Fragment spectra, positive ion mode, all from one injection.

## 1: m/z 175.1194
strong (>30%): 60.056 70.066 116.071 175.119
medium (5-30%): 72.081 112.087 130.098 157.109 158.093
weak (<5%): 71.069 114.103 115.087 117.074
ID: Level 2: Arginine | C6H14N4O2 | [M+H]+ | N=C(N)NCCCC(N)C(=O)O. RT = 36 s.
Peak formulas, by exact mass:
- 175.119: C6H15N4O2+ (precursor)
- 158.093: C6H12N3O2+ (NH3 lost)
- 157.109: C6H13N4O+ (H2O lost)
- 130.098: C5H12N3O+ (CH3NO lost)
- 116.071: C5H10NO2+ (CH5N3 lost)
- 115.087: C5H11N2O+ (CH4N2O lost)
- 114.103: C5H12N3+ (CH3NO2 lost)
- 112.087: C5H10N3+ (CH5NO2 lost)
- 72.081: C4H10N+
- 70.066: C4H8N+

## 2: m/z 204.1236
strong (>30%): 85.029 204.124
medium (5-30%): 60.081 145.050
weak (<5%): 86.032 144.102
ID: [M]+, C9H18NO4, OC(=O)CC(C[N+](C)(C)C)OC(C)=O, Acetylcarnitine [level 2] Lipid shorthand: CAR 2:0. RT = 43 s.
Peak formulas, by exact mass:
- 204.124: C9H18NO4+ (precursor)
- 145.050: C6H9O4+ (C3H9N lost)
- 144.102: C7H14NO2+ (C2H4O2 lost)
- 85.029: C4H5O2+ acylcarnitine marker
- 60.081: C3H10N+ protonated trimethylamine

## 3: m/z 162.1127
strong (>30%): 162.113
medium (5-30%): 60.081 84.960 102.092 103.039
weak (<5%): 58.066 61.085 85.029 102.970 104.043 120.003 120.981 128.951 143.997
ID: Ion formula C7H16NO3+; adduct and structure open. RT = 50 s.
Peak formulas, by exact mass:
- 162.113: C7H16NO3+ (precursor)
- 103.039: C4H7O3+ (C3H9N lost)
- 102.092: C5H12NO+ (C2H4O2 lost)
- 85.029: C4H5O2+ (C3H11NO lost)
- 60.081: C3H10N+

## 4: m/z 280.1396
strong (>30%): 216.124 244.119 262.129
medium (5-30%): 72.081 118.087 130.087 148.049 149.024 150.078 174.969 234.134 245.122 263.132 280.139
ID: Ion C11H22NO7+, likely [M+H]+ of C11H21NO7; structure open. RT = 54 s.
Chance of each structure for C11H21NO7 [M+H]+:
- N-(1-Deoxy-1-fructosyl)valine, CC(C)C(NCC1(O)OC(CO)C(O)C1O)C(=O)O, p=0.15
- CC(C)C(NCC(=O)C(O)C(O)C(O)CO)C(=O)O, p=0.08
- N-(1-deoxy-fructopyranos-1-yl)-valine betaine, CC(C)C(NCC1(O)OCC(O)C(O)C1O)C(=O)O, p=0.07
- other, p=0.70
Peak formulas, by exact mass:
- 280.139: C11H22NO7+ (precursor)
- 262.129: C11H20NO6+ (H2O lost)
- 244.119: C11H18NO5+ (2 H2O lost)
- 234.134: C10H20NO5+ (CH2O2 lost)
- 216.124: C10H18NO4+ (CH2O2 + H2O lost)
- 149.024: C8H5O3+
- 130.087: C6H12NO2+
- 118.087: C5H12NO2+
- 72.081: C4H10N+

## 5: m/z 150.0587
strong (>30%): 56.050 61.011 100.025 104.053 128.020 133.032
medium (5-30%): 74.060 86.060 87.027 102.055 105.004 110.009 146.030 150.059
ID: C5H11NO2S, [M+H]+: Methionine or an isomer (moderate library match). CSCCC(N)C(=O)O. RT = 54 s.
Peak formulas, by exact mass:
- 150.059: C5H12NO2S+ (precursor)
- 133.032: C5H9O2S+ (NH3 lost)
- 104.053: C4H10NS+ (CH2O2 lost)
- 102.055: C4H8NO2+ (CH4S lost)
- 87.027: C4H7S+ (CH5NO2 lost)
- 74.060: C3H8NO+ (C2H4OS lost)
- 61.011: C2H5S+ (C3H7NO2 lost)
- 56.050: C3H6N+ (C2H6O2S lost)

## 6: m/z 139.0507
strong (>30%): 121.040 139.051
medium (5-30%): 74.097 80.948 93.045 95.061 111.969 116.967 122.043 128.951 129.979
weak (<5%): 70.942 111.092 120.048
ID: Ion C6H7N2O2+, likely [M+H]+ of C6H6N2O2; structure open. RT = 55 s.
Chance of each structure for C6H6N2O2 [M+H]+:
- Urocanic acid, O=C(O)C=Cc1cnc[nH]1, p=0.36
- 2-aminonicotinic acid, Nc1ncccc1C(=O)O, p=0.14
- other, p=0.50
Peak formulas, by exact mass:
- 139.051: C6H7N2O2+ (precursor)
- 121.040: C6H5N2O+ (H2O lost)
- 95.061: C5H7N2+ (CO2 lost)
- 93.045: C5H5N2+ (CH2O2 lost)

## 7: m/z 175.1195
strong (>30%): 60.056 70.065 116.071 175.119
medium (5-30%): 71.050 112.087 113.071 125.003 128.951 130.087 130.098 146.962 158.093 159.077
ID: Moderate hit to Arginine, C(CCNC(=N)N)C(N)C(=O)O; C6H14N4O2 as [M+H]+. The formula is firmer than the structure. RT = 57 s.
Peak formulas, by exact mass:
- 175.119: C6H15N4O2+ (precursor)
- 158.093: C6H12N3O2+ (NH3 lost)
- 130.098: C5H12N3O+ (CH3NO lost)
- 116.071: C5H10NO2+ (CH5N3 lost)
- 113.071: C5H9N2O+ (CH6N2O lost)
- 112.087: C5H10N3+ (CH5NO2 lost)
- 71.050: C4H7O+
- 70.065: C4H8N+

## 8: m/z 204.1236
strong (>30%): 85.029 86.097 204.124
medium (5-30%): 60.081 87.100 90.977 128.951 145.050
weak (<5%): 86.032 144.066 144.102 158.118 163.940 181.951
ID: Ion formula C9H18NO4+; adduct and structure open. RT = 64 s.
Peak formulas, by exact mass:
- 204.124: C9H18NO4+ (precursor)
- 158.118: C8H16NO2+ (CH2O2 lost)
- 145.050: C6H9O4+ (C3H9N lost)
- 86.097: C5H12N+
- 85.029: C4H5O2+
- 60.081: C3H10N+

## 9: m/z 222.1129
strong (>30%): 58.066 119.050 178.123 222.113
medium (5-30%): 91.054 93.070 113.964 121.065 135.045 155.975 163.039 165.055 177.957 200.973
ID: Ion formula C12H16NO3+; adduct and structure open. RT = 71 s.
Peak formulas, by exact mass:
- 222.113: C12H16NO3+ (precursor)
- 178.123: C11H16NO+ (CO2 lost)
- 165.055: C9H9O3+ (C3H7N lost)
- 163.039: C9H7O3+ (C3H9N lost)
- 135.045: C8H7O2+ (C4H9NO lost)
- 121.065: C8H9O+
- 119.050: C8H7O+
- 93.070: C7H9+
- 91.054: C7H7+
- 58.066: C3H8N+

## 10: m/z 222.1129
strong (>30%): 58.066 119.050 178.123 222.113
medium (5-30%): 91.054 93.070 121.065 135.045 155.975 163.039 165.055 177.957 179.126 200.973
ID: Ion formula C12H16NO3+; adduct and structure open. RT = 87 s.
Peak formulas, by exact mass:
- 222.113: C12H16NO3+ (precursor)
- 178.123: C11H16NO+ (CO2 lost)
- 165.055: C9H9O3+ (C3H7N lost)
- 163.039: C9H7O3+ (C3H9N lost)
- 135.045: C8H7O2+ (C4H9NO lost)
- 121.065: C8H9O+
- 119.050: C8H7O+
- 93.070: C7H9+
- 91.054: C7H7+
- 58.066: C3H8N+

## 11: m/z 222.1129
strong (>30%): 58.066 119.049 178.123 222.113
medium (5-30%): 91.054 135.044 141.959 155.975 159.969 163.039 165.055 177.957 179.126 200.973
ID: Ion formula C12H16NO3+; adduct and structure open. RT = 98 s.
Peak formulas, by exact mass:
- 222.113: C12H16NO3+ (precursor)
- 178.123: C11H16NO+ (CO2 lost)
- 165.055: C9H9O3+ (C3H7N lost)
- 163.039: C9H7O3+ (C3H9N lost)
- 135.044: C8H7O2+ (C4H9NO lost)
- 119.049: C8H7O+
- 91.054: C7H7+
- 58.066: C3H8N+

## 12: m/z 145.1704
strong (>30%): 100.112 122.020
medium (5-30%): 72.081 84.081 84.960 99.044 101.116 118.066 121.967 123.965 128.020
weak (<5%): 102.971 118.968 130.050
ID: Ion C8H21N2+, likely [M+H]+ of C8H20N2; structure open. Likely class: Organonitrogen compounds. RT = 106 s.
Peak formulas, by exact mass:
- 100.112: C6H14N+ (C2H7N lost)
- 72.081: C4H10N+ (C4H11N lost)

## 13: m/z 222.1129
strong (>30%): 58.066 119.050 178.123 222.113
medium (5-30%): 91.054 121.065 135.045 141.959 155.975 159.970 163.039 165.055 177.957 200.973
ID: Ion formula C12H16NO3+; adduct and structure open. RT = 121 s.
Peak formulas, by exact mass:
- 222.113: C12H16NO3+ (precursor)
- 178.123: C11H16NO+ (CO2 lost)
- 165.055: C9H9O3+ (C3H7N lost)
- 163.039: C9H7O3+ (C3H9N lost)
- 135.045: C8H7O2+ (C4H9NO lost)
- 121.065: C8H9O+
- 119.050: C8H7O+
- 91.054: C7H7+
- 58.066: C3H8N+

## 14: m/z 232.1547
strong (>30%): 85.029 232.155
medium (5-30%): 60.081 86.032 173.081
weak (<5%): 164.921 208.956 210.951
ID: [M+H]+ of CAR 4:0, C11H21NO4; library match, given at the level the spectrum supports. Branching and the place of the chain on the backbone are not determined. RT = 126 s.
Peak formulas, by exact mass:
- 232.155: C11H22NO4+ (precursor)
- 173.081: C8H13O4+ (C3H9N lost)
- 85.029: C4H5O2+
- 60.081: C3H10N+

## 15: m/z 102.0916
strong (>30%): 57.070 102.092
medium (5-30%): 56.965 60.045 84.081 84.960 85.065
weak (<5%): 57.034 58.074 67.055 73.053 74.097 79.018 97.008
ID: Ion formula C5H12NO+; adduct and structure open. RT = 129 s.
Peak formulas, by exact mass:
- 102.092: C5H12NO+ (precursor)
- 85.065: C5H9O+ (NH3 lost)
- 84.081: C5H10N+ (H2O lost)
- 74.097: C4H12N+ (CO lost)
- 67.055: C5H7+ (H2O + NH3 lost)
- 60.045: C2H6NO+ (C3H6 lost)
- 57.070: C4H9+ (CH3NO lost)
- 57.034: C3H5O+ (C2H7N lost)

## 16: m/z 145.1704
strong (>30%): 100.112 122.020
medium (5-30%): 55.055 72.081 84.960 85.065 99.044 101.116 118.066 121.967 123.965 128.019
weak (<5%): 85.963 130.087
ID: Ion C8H21N2+, likely [M+H]+ of C8H20N2; structure open. Likely class: Organonitrogen compounds. RT = 130 s.
Peak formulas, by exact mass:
- 100.112: C6H14N+ (C2H7N lost)
- 72.081: C4H10N+ (C4H11N lost)
- 55.055: C4H7+ (C4H14N2 lost)

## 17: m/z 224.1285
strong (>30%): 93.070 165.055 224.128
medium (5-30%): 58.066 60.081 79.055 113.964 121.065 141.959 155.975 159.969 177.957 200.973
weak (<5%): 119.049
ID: Ion formula C12H18NO3+; adduct and structure open. RT = 131 s.
Peak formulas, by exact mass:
- 224.128: C12H18NO3+ (precursor)
- 165.055: C9H9O3+ (C3H9N lost)
- 121.065: C8H9O+
- 119.049: C8H7O+
- 93.070: C7H9+
- 79.055: C6H7+
- 60.081: C3H10N+
- 58.066: C3H8N+

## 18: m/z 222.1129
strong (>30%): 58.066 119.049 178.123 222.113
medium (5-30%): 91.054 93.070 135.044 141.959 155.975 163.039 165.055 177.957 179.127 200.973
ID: Ion formula C12H16NO3+; adduct and structure open. RT = 131 s.
Peak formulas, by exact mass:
- 222.113: C12H16NO3+ (precursor)
- 178.123: C11H16NO+ (CO2 lost)
- 165.055: C9H9O3+ (C3H7N lost)
- 163.039: C9H7O3+ (C3H9N lost)
- 135.044: C8H7O2+ (C4H9NO lost)
- 119.049: C8H7O+
- 93.070: C7H9+
- 91.054: C7H7+
- 58.066: C3H8N+

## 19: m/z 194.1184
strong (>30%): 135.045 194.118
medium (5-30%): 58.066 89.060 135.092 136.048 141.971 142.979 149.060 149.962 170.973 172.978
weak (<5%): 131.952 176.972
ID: Ion formula C11H16NO2+; adduct and structure open. RT = 136 s.
Chance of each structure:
- 4-[2-(methylamino)propyl]benzoic acid, CNC(C)Cc1ccc(C(=O)O)cc1 as [M+H]+, p=0.06
- 3,4-Methylenedioxy-N-methylamphetamine (MDMA), CNC(C)Cc1ccc2c(c1)OCO2 as [M+H]+, p=0.06
- (4-carboxyphenyl)methyl-trimethylazanium, C[N+](C)(C)Cc1ccc(C(=O)O)cc1 as [M]+, p=0.05
- other, p=0.83
Peak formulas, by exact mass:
- 194.118: C11H16NO2+ (precursor)
- 149.060: C9H9O2+ (C2H7N lost)
- 135.045: C8H7O2+ (C3H9N lost)
- 58.066: C3H8N+

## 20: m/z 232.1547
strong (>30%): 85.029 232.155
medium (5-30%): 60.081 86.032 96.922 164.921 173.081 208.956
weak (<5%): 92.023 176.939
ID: acylcarnitine; CAR 4:0; C11H21NO4; [M+H]+. The spectrum gives chain length, not branching or attachment site. RT = 137 s.
Peak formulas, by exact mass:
- 232.155: C11H22NO4+ (precursor)
- 173.081: C8H13O4+ (C3H9N lost)
- 85.029: C4H5O2+
- 60.081: C3H10N+

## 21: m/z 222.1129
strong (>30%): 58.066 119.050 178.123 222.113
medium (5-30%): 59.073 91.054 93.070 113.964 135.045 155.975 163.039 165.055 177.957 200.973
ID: Ion formula C12H16NO3+; adduct and structure open. RT = 142 s.
Peak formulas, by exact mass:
- 222.113: C12H16NO3+ (precursor)
- 178.123: C11H16NO+ (CO2 lost)
- 165.055: C9H9O3+ (C3H7N lost)
- 163.039: C9H7O3+ (C3H9N lost)
- 135.045: C8H7O2+ (C4H9NO lost)
- 119.050: C8H7O+
- 93.070: C7H9+
- 91.054: C7H7+
- 58.066: C3H8N+

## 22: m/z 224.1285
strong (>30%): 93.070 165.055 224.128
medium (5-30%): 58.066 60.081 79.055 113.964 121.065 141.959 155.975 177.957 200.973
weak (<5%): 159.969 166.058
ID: Ion formula C12H18NO3+; adduct and structure open. RT = 152 s.
Peak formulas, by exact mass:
- 224.128: C12H18NO3+ (precursor)
- 165.055: C9H9O3+ (C3H9N lost)
- 121.065: C8H9O+
- 93.070: C7H9+
- 79.055: C6H7+
- 60.081: C3H10N+
- 58.066: C3H8N+

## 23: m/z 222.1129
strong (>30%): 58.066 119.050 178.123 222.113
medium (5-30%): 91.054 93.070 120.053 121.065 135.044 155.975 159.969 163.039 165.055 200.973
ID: Ion formula C12H16NO3+; adduct and structure open. RT = 152 s.
Peak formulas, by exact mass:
- 222.113: C12H16NO3+ (precursor)
- 178.123: C11H16NO+ (CO2 lost)
- 165.055: C9H9O3+ (C3H7N lost)
- 163.039: C9H7O3+ (C3H9N lost)
- 135.044: C8H7O2+ (C4H9NO lost)
- 121.065: C8H9O+
- 119.050: C8H7O+
- 93.070: C7H9+
- 91.054: C7H7+
- 58.066: C3H8N+

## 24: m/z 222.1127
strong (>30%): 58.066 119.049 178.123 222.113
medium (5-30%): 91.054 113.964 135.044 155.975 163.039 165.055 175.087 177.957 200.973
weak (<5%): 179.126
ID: Ion formula C12H16NO3+; adduct and structure open. RT = 165 s.
Peak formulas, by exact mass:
- 222.113: C12H16NO3+ (precursor)
- 178.123: C11H16NO+ (CO2 lost)
- 165.055: C9H9O3+ (C3H7N lost)
- 163.039: C9H7O3+ (C3H9N lost)
- 135.044: C8H7O2+ (C4H9NO lost)
- 119.049: C8H7O+
- 91.054: C7H7+
- 58.066: C3H8N+

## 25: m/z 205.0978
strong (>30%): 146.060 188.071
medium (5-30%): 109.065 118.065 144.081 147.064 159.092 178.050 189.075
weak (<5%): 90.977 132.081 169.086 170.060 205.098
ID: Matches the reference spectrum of Tryptophan. Formula C11H12N2O2, ion [M+H]+, structure NC(Cc1c[nH]c2ccccc12)C(=O)O. The isomer O=C(O)CNCc1c[nH]c2ccccc12 fits about as well. RT = 173 s.
Peak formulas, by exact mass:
- 205.098: C11H13N2O2+ (precursor)
- 188.071: C11H10NO2+ (NH3 lost)
- 170.060: C11H8NO+ (H2O + NH3 lost)
- 159.092: C10H11N2+ (CH2O2 lost)
- 146.060: C9H8NO+ (C2H5NO lost)
- 144.081: C10H10N+ (CH3NO2 lost)
- 132.081: C9H10N+ (C2H3NO2 lost)
- 118.065: C8H8N+ (C3H5NO2 lost)

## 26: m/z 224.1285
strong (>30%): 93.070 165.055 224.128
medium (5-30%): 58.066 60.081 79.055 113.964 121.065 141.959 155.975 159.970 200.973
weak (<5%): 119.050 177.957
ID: Ion formula C12H18NO3+; adduct and structure open. RT = 175 s.
Peak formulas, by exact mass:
- 224.128: C12H18NO3+ (precursor)
- 165.055: C9H9O3+ (C3H9N lost)
- 121.065: C8H9O+
- 119.050: C8H7O+
- 93.070: C7H9+
- 79.055: C6H7+
- 60.081: C3H10N+
- 58.066: C3H8N+

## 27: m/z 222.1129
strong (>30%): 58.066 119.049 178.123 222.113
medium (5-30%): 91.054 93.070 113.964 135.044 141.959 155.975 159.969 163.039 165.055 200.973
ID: Ion formula C12H16NO3+; adduct and structure open. RT = 175 s.
Peak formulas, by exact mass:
- 222.113: C12H16NO3+ (precursor)
- 178.123: C11H16NO+ (CO2 lost)
- 165.055: C9H9O3+ (C3H7N lost)
- 163.039: C9H7O3+ (C3H9N lost)
- 135.044: C8H7O2+ (C4H9NO lost)
- 119.049: C8H7O+
- 93.070: C7H9+
- 91.054: C7H7+
- 58.066: C3H8N+

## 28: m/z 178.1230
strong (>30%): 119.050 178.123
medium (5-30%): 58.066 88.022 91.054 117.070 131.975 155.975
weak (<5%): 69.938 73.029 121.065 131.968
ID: Ion formula C11H16NO+; adduct and structure open. RT = 183 s.
Chance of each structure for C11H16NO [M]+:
- trimethyl(phenacyl)azanium, C[N+](C)(C)CC(=O)c1ccccc1, p=0.23
- (3-formylphenyl)methyl-trimethylazanium, C[N+](C)(C)Cc1cccc(C=O)c1, p=0.18
- (2-formylphenyl)methyl-trimethylazanium, C[N+](C)(C)Cc1ccccc1C=O, p=0.17
- (4-formylphenyl)methyl-trimethylazanium, C[N+](C)(C)Cc1ccc(C=O)cc1, p=0.04
- other, p=0.38
Peak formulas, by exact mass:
- 178.123: C11H16NO+ (precursor)
- 121.065: C8H9O+ (C3H7N lost)
- 119.050: C8H7O+ (C3H9N lost)
- 117.070: C9H9+ (C2H7NO lost)
- 91.054: C7H7+ (C4H9NO lost)
- 58.066: C3H8N+

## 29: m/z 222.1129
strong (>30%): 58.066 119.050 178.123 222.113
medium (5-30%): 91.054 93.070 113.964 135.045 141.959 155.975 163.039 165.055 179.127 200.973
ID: Ion formula C12H16NO3+; adduct and structure open. RT = 186 s.
Peak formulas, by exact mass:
- 222.113: C12H16NO3+ (precursor)
- 178.123: C11H16NO+ (CO2 lost)
- 165.055: C9H9O3+ (C3H7N lost)
- 163.039: C9H7O3+ (C3H9N lost)
- 135.045: C8H7O2+ (C4H9NO lost)
- 119.050: C8H7O+
- 93.070: C7H9+
- 91.054: C7H7+
- 58.066: C3H8N+

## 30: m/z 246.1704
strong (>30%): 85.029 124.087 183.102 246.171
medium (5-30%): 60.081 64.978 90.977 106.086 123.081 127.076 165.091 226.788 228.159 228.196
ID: Ion formula C12H24NO4+; adduct and structure open. RT = 187 s.
Peak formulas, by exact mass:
- 246.171: C12H24NO4+ (precursor)
- 228.159: C12H22NO3+ (H2O lost)
- 183.102: C10H15O3+ (C2H9NO lost)
- 165.091: C10H13O2+ (C2H11NO2 lost)
- 127.076: C7H11O2+
- 123.081: C8H11O+
- 106.086: C4H12NO2+
- 85.029: C4H5O2+
- 60.081: C3H10N+

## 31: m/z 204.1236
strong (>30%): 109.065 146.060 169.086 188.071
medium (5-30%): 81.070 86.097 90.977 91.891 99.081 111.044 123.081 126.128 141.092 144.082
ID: Ion C9H18NO4+, likely [M+NH4]+ of C9H14O4; structure open. Likely class: Lactones. RT = 195 s.
Peak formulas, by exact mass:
- 169.086: C9H13O3+ (H2O + NH3 lost)
- 141.092: C8H13O2+ (CH5NO2 lost)
- 123.081: C8H11O+ (CH7NO3 lost)
- 111.044: C6H7O2+ (C3H11NO2 lost)
- 109.065: C7H9O+ (C2H9NO3 lost)
- 99.081: C6H11O+
- 81.070: C6H9+

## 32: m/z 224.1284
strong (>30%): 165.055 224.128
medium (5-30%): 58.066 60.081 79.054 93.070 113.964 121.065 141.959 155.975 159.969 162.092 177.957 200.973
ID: Ion formula C12H18NO3+; adduct and structure open. RT = 196 s.
Peak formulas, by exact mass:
- 224.128: C12H18NO3+ (precursor)
- 165.055: C9H9O3+ (C3H9N lost)
- 162.092: C10H12NO+ (C2H6O2 lost)
- 121.065: C8H9O+
- 93.070: C7H9+
- 79.054: C6H7+
- 60.081: C3H10N+
- 58.066: C3H8N+

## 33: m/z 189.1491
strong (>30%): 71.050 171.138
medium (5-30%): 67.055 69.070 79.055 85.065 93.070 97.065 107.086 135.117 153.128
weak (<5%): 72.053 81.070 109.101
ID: Ion C10H21O3+, likely [M+H]+ of C10H20O3; structure open. RT = 197 s.
Chance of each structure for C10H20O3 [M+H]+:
- 10-Hydroxydecanoic acid, O=C(O)CCCCCCCCCO, p=0.06
- 2,6-Dimethyl-7-octene-2,3,6-triol, C=CC(C)(O)CCC(O)C(C)(C)O, p=0.04
- other, p=0.90
Peak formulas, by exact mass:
- 171.138: C10H19O2+ (H2O lost)
- 153.128: C10H17O+ (2 H2O lost)
- 135.117: C10H15+ (3 H2O lost)
- 109.101: C8H13+ (C2H8O3 lost)
- 107.086: C8H11+ (C2H10O3 lost)
- 97.065: C6H9O+ (C4H12O2 lost)
- 93.070: C7H9+ (C3H12O3 lost)
- 85.065: C5H9O+
- 81.070: C6H9+
- 79.055: C6H7+
- 71.050: C4H7O+
- 69.070: C5H9+
- 67.055: C5H7+

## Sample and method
Organism or sample type: Rattus norvegicus
MS platform: Q Exactive
Sex: female
Time: baseline
Project: Nicotine Feeding Response Metabolomics
